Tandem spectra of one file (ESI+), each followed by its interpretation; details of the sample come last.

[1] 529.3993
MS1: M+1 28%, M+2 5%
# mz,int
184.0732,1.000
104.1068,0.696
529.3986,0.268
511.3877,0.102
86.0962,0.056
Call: The ion is best explained as C32H53N2O4+. RT 3.4 min. Energy setting: 30.
Fragment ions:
- 86.0962 C5H12N+
- 104.1068 C5H14NO+
- 184.0732 C9H12O4+•
- 511.3877 C32H51N2O3+ (H2O lost)
- 529.3986 precursor

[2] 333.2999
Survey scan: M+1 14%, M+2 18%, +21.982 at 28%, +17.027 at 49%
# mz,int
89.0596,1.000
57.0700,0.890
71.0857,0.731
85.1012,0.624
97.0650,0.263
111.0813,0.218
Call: The ion is C19H41O4+. Likely class: Organooxygen compounds. RT 3.4 min. Energy setting: 30.
Fragment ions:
- 57.0700 C4H9+
- 71.0857 C5H11+
- 85.1012 C6H13+
- 97.0650 C6H9O+
- 111.0813 C7H11O+

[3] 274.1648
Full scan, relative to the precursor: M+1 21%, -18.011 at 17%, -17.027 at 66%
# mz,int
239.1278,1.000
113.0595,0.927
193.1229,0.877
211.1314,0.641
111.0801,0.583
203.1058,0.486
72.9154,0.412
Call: Ion C13H24NO5+, likely [M+NH4]+ of C13H20O5; structure open. RT 3.4 min. Energy setting: 30.
Fragment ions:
- 111.0801 C7H11O+ (C6H13NO4 lost)
- 113.0595 C6H9O2+ (C7H15NO3 lost)
- 193.1229 C12H17O2+ (CH7NO3 lost)
- 203.1058 C13H15O2+ (H9NO3 lost)
- 239.1278 C13H19O4+ (H2O + NH3 lost)

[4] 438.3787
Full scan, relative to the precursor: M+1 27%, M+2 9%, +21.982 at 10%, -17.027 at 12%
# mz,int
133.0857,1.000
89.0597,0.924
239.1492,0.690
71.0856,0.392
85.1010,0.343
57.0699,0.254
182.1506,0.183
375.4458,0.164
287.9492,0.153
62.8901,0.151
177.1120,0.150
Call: Ion C23H52NO6+, likely [M+NH4]+ of C23H48O6; structure open. Likely class: Organooxygen compounds. RT 3.3 min. Energy setting: 30.
Structure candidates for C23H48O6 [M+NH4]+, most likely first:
- 2-[2-[2-[2-(2-tridecoxyethoxy)ethoxy]ethoxy]ethoxy]ethanol, CCCCCCCCCCCCCOCCOCCOCCOCCOCCO: 0.30
- something else: 0.70
Fragment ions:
- 57.0699 C4H9+
- 71.0856 C5H11+
- 85.1010 C6H13+
- 239.1492 C10H23O6+ (C13H29N lost)

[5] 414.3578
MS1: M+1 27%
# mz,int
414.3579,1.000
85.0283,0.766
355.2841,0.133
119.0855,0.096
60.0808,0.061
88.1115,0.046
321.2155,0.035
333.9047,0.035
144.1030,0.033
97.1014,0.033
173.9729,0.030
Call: Lipid: CAR 17:0 (C24H47NO4, [M+H]+). RT 3.3 min. Energy setting: 30.
Fragment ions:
- 60.0808 C3H10N+
- 85.0283 C4H5O2+
- 88.1115 C5H14N+
- 97.1014 C7H13+
- 119.0855 C9H11+
- 355.2841 C21H39O4+ (C3H9N lost)
- 414.3579 precursor

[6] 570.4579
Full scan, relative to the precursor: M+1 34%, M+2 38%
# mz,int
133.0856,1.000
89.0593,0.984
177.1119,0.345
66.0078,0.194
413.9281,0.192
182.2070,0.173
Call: Ion C29H64NO9+, likely [M+NH4]+ of C29H60O9; structure open. Likely class: Organooxygen compounds. RT 3.5 min. Energy setting: 30.
Structure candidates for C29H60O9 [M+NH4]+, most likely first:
- CCCCCCCCCCCC(C)OCCOCCOCCOCCOCCOCCOCCOCCO: 0.26
- CCCCCCCCCCCCCOCCOCCOCCOCCOCCOCCOCCOCCO: 0.14
- CCCCCCCCCCC(CC)OCCOCCOCCOCCOCCOCCOCCOCCO (in silico): 0.04
- CCCCCCC(CCCCCC)OCCOCCOCCOCCOCCOCCOCCOCCO (in silico): 0.03
- something else: 0.53
Fragment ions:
- 89.0593 C4H9O2+
- 133.0856 C6H13O3+
- 177.1119 C8H17O4+

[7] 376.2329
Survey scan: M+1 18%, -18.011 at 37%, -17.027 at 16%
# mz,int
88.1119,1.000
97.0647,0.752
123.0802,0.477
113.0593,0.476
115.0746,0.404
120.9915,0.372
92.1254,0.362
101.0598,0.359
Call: Ion formula probably C18H34NO7+. RT 3.4 min. Energy setting: 30.
Fragment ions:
- 88.1119 C5H14N+
- 97.0647 C6H9O+
- 101.0598 C5H9O2+
- 113.0593 C6H9O2+
- 115.0746 C6H11O2+
- 123.0802 C8H11O+

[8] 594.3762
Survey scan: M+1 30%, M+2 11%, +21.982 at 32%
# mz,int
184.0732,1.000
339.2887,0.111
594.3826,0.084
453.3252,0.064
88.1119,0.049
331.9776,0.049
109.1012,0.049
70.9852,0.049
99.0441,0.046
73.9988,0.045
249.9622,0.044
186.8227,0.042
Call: The ion is C29H57NO9P+. RT 3.4 min. Energy setting: 30.
Fragment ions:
- 88.1119 C5H14N+
- 99.0441 C5H7O2+
- 109.1012 C8H13+
- 184.0732 C5H15NO4P+
- 339.2887 C21H39O3+
- 594.3826 precursor

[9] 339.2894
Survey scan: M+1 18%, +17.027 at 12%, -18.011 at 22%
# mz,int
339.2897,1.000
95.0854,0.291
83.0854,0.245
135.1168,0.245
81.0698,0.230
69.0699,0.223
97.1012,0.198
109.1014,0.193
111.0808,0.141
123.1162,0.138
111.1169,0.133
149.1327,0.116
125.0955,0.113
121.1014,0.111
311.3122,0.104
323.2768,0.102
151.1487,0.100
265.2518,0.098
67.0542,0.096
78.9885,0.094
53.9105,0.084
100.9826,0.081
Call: The ion is C21H39O3+. Likely class: Glycerolipids. Possibly formed in the source. RT 3.4 min. Energy setting: 30.
Fragment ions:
- 67.0542 C5H7+
- 69.0699 C5H9+
- 81.0698 C6H9+
- 83.0854 C6H11+
- 95.0854 C7H11+
- 97.1012 C7H13+
- 109.1014 C8H13+
- 111.0808 C7H11O+
- 111.1169 C8H15+
- 121.1014 C9H13+
- 123.1162 C9H15+
- 125.0955 C8H13O+
- 135.1168 C10H15+
- 149.1327 C11H17+ (C10H22O3 lost)
- 151.1487 C11H19+ (C10H20O3 lost)
- 265.2518 C18H33O+ (C3H6O2 lost)
- 339.2897 precursor

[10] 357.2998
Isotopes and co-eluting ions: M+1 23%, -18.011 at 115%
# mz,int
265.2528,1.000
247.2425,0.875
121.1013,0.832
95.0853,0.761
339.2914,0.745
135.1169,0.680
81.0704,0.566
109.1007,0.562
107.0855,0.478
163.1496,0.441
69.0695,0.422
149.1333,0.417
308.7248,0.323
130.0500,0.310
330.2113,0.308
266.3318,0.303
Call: Ion C21H41O4+, likely [M+H]+ of C21H40O4; structure open. Likely class: Glycerolipids. RT 3.4 min. Energy setting: 30.
Fragment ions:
- 69.0695 C5H9+
- 81.0704 C6H9+
- 95.0853 C7H11+
- 107.0855 C8H11+
- 109.1007 C8H13+
- 121.1013 C9H13+
- 135.1169 C10H15+
- 247.2425 C18H31+ (C3H10O4 lost)
- 265.2528 C18H33O+ (C3H8O3 lost)

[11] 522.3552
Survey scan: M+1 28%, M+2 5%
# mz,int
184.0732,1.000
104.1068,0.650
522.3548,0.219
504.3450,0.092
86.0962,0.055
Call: lysophosphatidylcholine; LPC 18:1; C26H52NO7P; [M+H]+. RT 3.4 min. Energy setting: 30.
Fragment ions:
- 86.0962 C5H12N+
- 104.1068 C5H14NO+
- 184.0732 C5H15NO4P+
- 504.3450 C26H51NO6P+ (H2O lost)
- 522.3548 precursor

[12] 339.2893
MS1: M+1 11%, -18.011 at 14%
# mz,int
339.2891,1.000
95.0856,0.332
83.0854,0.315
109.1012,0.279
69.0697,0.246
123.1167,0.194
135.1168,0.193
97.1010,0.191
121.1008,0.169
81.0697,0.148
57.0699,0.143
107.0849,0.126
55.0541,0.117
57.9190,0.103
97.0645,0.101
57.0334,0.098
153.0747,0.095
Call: The ion is C21H39O3+. Possibly formed in the source. RT 3.3 min. Energy setting: 30.
Fragment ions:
- 55.0541 C4H7+
- 57.0334 C3H5O+
- 57.0699 C4H9+
- 69.0697 C5H9+
- 81.0697 C6H9+
- 83.0854 C6H11+
- 95.0856 C7H11+
- 97.0645 C6H9O+
- 97.1010 C7H13+
- 107.0849 C8H11+
- 109.1012 C8H13+
- 121.1008 C9H13+
- 123.1167 C9H15+
- 135.1168 C10H15+
- 339.2891 precursor

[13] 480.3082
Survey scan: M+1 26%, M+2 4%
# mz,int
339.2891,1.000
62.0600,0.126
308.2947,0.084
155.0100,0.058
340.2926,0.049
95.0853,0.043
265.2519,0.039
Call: LPE 18:1, C23H46NO7P, [M+H]+; lysophosphatidylethanolamine by its class-specific fragments. RT 3.4 min. Energy setting: 30.
Fragment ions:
- 62.0600 C2H8NO+
- 95.0853 C7H11+
- 155.0100 C3H8O5P+
- 308.2947 C20H38NO+ (C3H9O6P lost)
- 339.2891 C21H39O3+ (C2H8NO4P lost)

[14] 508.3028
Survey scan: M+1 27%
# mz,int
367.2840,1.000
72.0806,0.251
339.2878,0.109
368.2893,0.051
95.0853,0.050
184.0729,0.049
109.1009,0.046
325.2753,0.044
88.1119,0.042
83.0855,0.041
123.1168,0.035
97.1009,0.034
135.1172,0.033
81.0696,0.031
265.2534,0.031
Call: Ion C24H47NO8P+, likely [M+H]+ of C24H46NO8P; structure open. Likely class: Glycerophospholipids. RT 3.4 min. Energy setting: 30.
Structure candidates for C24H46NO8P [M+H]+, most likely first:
- CCCCCCCCC=CCCCCCCCC(=O)OCC(COP(=O)(O)OCCN)OC=O (in silico): 0.07
- CCCCCCCCC=CCCCCCCCC(=O)OC(COC=O)COP(=O)(O)OCCN (in silico): 0.04
- something else: 0.89
Fragment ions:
- 72.0806 C4H10N+
- 83.0855 C6H11+
- 88.1119 C5H14N+
- 95.0853 C7H11+
- 109.1009 C8H13+
- 184.0729 C5H15NO4P+
- 339.2878 C21H39O3+ (C3H8NO5P lost)
- 367.2840 C22H39O4+ (C2H8NO4P lost)

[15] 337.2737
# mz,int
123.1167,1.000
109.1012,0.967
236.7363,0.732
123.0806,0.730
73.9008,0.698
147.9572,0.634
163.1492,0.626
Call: The ion is C21H37O3+. Possibly formed in the source. RT 3.4 min. Energy setting: 30.
Fragment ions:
- 109.1012 C8H13+
- 123.0806 C8H11O+
- 123.1167 C9H15+

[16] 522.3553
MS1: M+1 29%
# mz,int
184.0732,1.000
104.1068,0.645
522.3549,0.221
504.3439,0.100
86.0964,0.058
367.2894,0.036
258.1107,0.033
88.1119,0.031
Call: [M+H]+ of LPC 18:1, C26H52NO7P (rule-based lipid annotation). RT 3.5 min. Energy setting: 30.
Fragment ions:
- 86.0964 C5H12N+
- 104.1068 C5H14NO+
- 184.0732 C5H15NO4P+
- 504.3439 C26H51NO6P+ (H2O lost)
- 522.3549 precursor

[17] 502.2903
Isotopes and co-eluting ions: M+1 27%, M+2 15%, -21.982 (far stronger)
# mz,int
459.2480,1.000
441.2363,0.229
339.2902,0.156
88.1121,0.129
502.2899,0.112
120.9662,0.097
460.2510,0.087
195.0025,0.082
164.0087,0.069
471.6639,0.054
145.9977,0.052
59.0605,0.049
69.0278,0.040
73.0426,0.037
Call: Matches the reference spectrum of LPE 18:1: C23H46NO7P, ion [M+Na]+. Belongs to lysophosphatidylethanolamine. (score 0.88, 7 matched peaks). RT 3.4 min. Energy setting: 30.
Fragment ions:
- 145.9977 C2H6NNaO3P+
- 164.0087 C2H8NNaO4P+
- 195.0025 C3H9NaO6P+
- 441.2363 C21H39NaO6P+ (C2H7NO lost)
- 459.2480 C21H41NaO7P+ (C2H5N lost)
- 502.2899 precursor

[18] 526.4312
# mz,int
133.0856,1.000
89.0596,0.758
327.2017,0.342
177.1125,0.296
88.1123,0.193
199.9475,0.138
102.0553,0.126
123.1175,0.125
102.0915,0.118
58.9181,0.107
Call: Ion C27H60NO8+, likely [M+NH4]+ of C27H56O8; structure open. Likely class: Organooxygen compounds. RT 3.4 min. Energy setting: 30.
Structure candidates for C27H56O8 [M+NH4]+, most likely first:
- CCCCCCCCCCCCCOCCOCCOCCOCCOCCOCCOCCO: 0.19
- CCCCCCCCCCCC(C)OCCOCCOCCOCCOCCOCCOCCO (in silico): 0.10
- something else: 0.71
Fragment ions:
- 123.1175 C9H15+
- 327.2017 C14H31O8+ (C13H29N lost)

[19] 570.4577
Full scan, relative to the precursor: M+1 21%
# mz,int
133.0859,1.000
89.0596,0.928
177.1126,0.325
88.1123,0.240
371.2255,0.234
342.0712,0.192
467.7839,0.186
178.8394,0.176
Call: The ion is C29H64NO9+. Likely class: Organooxygen compounds. RT 3.3 min. Energy setting: 30.
Fragment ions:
- 89.0596 C4H9O2+
- 133.0859 C6H13O3+
- 177.1126 C8H17O4+

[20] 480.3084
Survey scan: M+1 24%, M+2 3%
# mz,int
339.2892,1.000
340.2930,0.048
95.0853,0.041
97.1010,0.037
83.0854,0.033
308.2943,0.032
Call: Fragments are those of a lysophosphatidylethanolamine. Mass fits LPE 18:1, C23H46NO7P, as [M+H]+. The chain is known only by its carbons and double bonds. RT 3.3 min. Energy setting: 30.
Fragment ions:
- 95.0853 C7H11+
- 339.2892 C21H39O3+ (C2H8NO4P lost)

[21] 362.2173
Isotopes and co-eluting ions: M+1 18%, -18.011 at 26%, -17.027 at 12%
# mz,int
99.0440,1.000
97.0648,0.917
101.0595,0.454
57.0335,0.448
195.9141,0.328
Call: The ion is C17H32NO7+. RT 3.3 min. Energy setting: 30.
Fragment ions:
- 57.0335 C3H5O+
- 97.0648 C6H9O+
- 99.0440 C5H7O2+
- 101.0595 C5H9O2+

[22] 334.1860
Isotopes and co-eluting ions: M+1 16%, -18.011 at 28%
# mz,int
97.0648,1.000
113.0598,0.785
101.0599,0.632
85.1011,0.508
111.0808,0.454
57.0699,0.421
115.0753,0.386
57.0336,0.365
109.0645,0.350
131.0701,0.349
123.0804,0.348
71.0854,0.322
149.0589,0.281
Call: The ion is C15H28NO7+. RT 3.5 min. Energy setting: 30.
Fragment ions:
- 57.0336 C3H5O+
- 57.0699 C4H9+
- 71.0854 C5H11+
- 85.1011 C6H13+
- 97.0648 C6H9O+
- 101.0599 C5H9O2+
- 109.0645 C7H9O+
- 111.0808 C7H11O+
- 113.0598 C6H9O2+
- 115.0753 C6H11O2+
- 123.0804 C8H11O+
- 131.0701 C6H11O3+
- 149.0589 C9H9O2+ (C6H19NO5 lost)

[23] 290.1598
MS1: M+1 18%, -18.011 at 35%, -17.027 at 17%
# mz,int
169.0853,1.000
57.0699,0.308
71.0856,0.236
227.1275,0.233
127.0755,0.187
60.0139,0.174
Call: Ion C13H24NO6+, likely [M+NH4]+ of C13H20O6; structure open. RT 3.4 min. Energy setting: 30.
Fragment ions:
- 57.0699 C4H9+
- 71.0856 C5H11+
- 127.0755 C7H11O2+ (C6H13NO4 lost)
- 169.0853 C9H13O3+ (C4H11NO3 lost)
- 227.1275 C12H19O4+ (CH5NO2 lost)

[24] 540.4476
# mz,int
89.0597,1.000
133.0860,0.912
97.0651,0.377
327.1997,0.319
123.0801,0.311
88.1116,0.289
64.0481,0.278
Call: The ion is C28H62NO8+. Likely class: Organooxygen compounds. RT 3.4 min. Energy setting: 30.
Fragment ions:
- 97.0651 C6H9O+
- 123.0801 C8H11O+

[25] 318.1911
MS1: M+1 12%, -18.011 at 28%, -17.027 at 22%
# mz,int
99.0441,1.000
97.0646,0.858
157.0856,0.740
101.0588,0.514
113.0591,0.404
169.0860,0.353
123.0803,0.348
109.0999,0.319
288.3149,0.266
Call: Ion formula probably C15H28NO6+. RT 3.4 min. Energy setting: 30.
Fragment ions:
- 97.0646 C6H9O+
- 99.0441 C5H7O2+
- 101.0588 C5H9O2+
- 113.0591 C6H9O2+
- 123.0803 C8H11O+ (C7H17NO5 lost)
- 157.0856 C8H13O3+ (C7H15NO3 lost)
- 169.0860 C9H13O3+ (C6H15NO3 lost)

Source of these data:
Acquired on: Thermo Orbitrap ID-X Tribrid
Method: positive mode lipidomics, C18
Run type: pooled QC
Sample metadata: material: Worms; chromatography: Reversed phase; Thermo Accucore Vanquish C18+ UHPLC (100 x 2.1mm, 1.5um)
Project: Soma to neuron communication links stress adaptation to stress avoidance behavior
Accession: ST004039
